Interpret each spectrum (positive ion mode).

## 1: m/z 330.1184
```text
175.0751 (25) (C11H11O2+)
177.0909 (26) (C11H13O2+)
189.0912 (36) (C12H13O2+)
203.0707 (38) (C12H11O3+)
203.1068 (25) (C13H15O2+)
205.0864 (26) (C12H13O3+)
221.0812 (38) (C12H13O4+)
231.0661 (26) (C13H11O4+ loss of CH9NO4)
231.1022 (43)
248.0941 (26)
249.0751 (53)
249.1130 (37)
266.1024 (42) (C13H16NO5+ loss of CH2O2 + H2O)
267.0862 (70)
277.0716 (45) (C14H13O6+ loss of 2 H2O + NH3)
277.1075 (63)
294.0970 (26)
295.0829 (100) (C14H15O7+ loss of H2O + NH3)
295.1183 (81)
312.1061 (50)
313.0932 (92) (C14H17O8+ loss of NH3)
313.1306 (46)
```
Composition C14H20NO8+; not identified further. Estimated probability 0.97. tR 128 s.

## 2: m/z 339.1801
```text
95.0861 (40) (C7H11+)
105.0701 (40) (C8H9+)
107.0856 (39) (C8H11+)
119.0858 (41) (C9H11+)
121.1015 (44) (C9H13+)
133.1014 (52) (C10H13+)
145.1013 (46)
147.1172 (42) (C11H15+)
159.1171 (37) (C12H15+)
173.0961 (40)
175.1114 (38) (C12H15O+)
189.1274 (40) (C13H17O+)
243.1383 (36) (C16H19O2+ loss of C2H8O4)
257.1545 (40) (C17H21O2+ loss of CH6O4)
261.1484 (37) (C16H21O3+ loss of C2H6O3)
275.1643 (71) (C17H23O3+ loss of CH2O2 + H2O)
286.2161 (40)
287.2002 (66)
303.1593 (54) (C18H23O4+ loss of 2 H2O)
304.2276 (65)
321.1696 (100) (C18H25O5+ loss of H2O)
322.1719 (47)
```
Ion C18H27O6+, likely [M+H]+ of C18H26O6; structure open. Estimated probability 0.93. tR 451 s.

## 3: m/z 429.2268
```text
81.0705 (36) (C6H9+)
93.0704 (25) (C7H9+)
95.0861 (36) (C7H11+)
105.0702 (27) (C8H9+)
107.0861 (31) (C8H11+)
109.0649 (22) (C7H9O+)
109.1016 (25) (C8H13+)
121.1013 (24) (C9H13+)
133.1013 (28) (C10H13+)
135.0805 (22) (C9H11O+)
145.1013 (27)
161.0965 (33) (C11H13O+)
171.1173 (25) (C13H15+)
183.1172 (23) (C14H15+)
185.0962 (22) (C13H13O+)
185.1327 (31) (C14H17+)
187.1117 (27) (C13H15O+)
197.1330 (23) (C15H17+)
383.2217 (30) (C24H31O4+ loss of CH2O2)
397.2026 (23) (C24H29O5+ loss of CH4O)
411.2166 (38) (C25H31O5+ loss of H2O)
429.2302 (100) (C25H33O6+ (precursor))
```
Composition C25H33O6+; not identified further. Estimated probability 0.99. tR 539 s.

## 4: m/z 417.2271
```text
81.0704 (52) (C6H9+)
85.0654 (58) (C5H9O+)
93.0704 (51) (C7H9+)
95.0860 (42) (C7H11+)
107.0860 (51) (C8H11+)
119.0860 (56) (C9H11+)
121.1016 (42) (C9H13+)
123.0806 (43) (C8H11O+)
133.1010 (44) (C10H13+)
135.0806 (56) (C9H11O+)
145.1015 (53)
157.1018 (54)
159.1168 (52) (C12H15+)
171.1173 (42) (C13H15+)
173.0966 (44)
175.1120 (45) (C12H15O+)
183.1169 (46) (C14H15+)
211.1490 (41) (C16H19+)
353.2120 (47) (C23H29O3+ loss of CH2O2 + H2O)
381.2071 (55) (C24H29O4+ loss of 2 H2O)
399.2173 (67) (C24H31O5+ loss of H2O)
417.2296 (100) (C24H33O6+ (precursor))
```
Composition C24H33O6+; not identified further. Estimated probability 0.99. tR 546 s.

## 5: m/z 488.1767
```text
255.1019 (23) (C16H15O3+)
269.1174 (24)
283.0969 (24)
301.1085 (24)
315.0876 (22)
329.1018 (34)
343.1180 (37) (C19H19O6+)
347.1129 (27) (C18H19O7+)
361.1288 (34) (C19H21O7+)
371.1117 (33)
371.1508 (22)
375.1066 (32)
389.1200 (64)
389.1687 (31) (C17H27NO9+•)
393.1170 (35)
407.1343 (82) (C20H23O9+ loss of CH7NO3)
417.1179 (39) (C21H21O9+ loss of H9NO3)
417.1666 (31)
425.1439 (37)
435.1238 (92)
453.1394 (100) (C21H25O11+ loss of H2O + NH3)
471.1497 (30) (C21H27O12+ loss of NH3)
```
Composition C21H30NO12+; not identified further. Estimated probability 0.97. tR 218 s.

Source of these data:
Source given for the study: environmental samples
Acquired on: Q Exactive
Preparation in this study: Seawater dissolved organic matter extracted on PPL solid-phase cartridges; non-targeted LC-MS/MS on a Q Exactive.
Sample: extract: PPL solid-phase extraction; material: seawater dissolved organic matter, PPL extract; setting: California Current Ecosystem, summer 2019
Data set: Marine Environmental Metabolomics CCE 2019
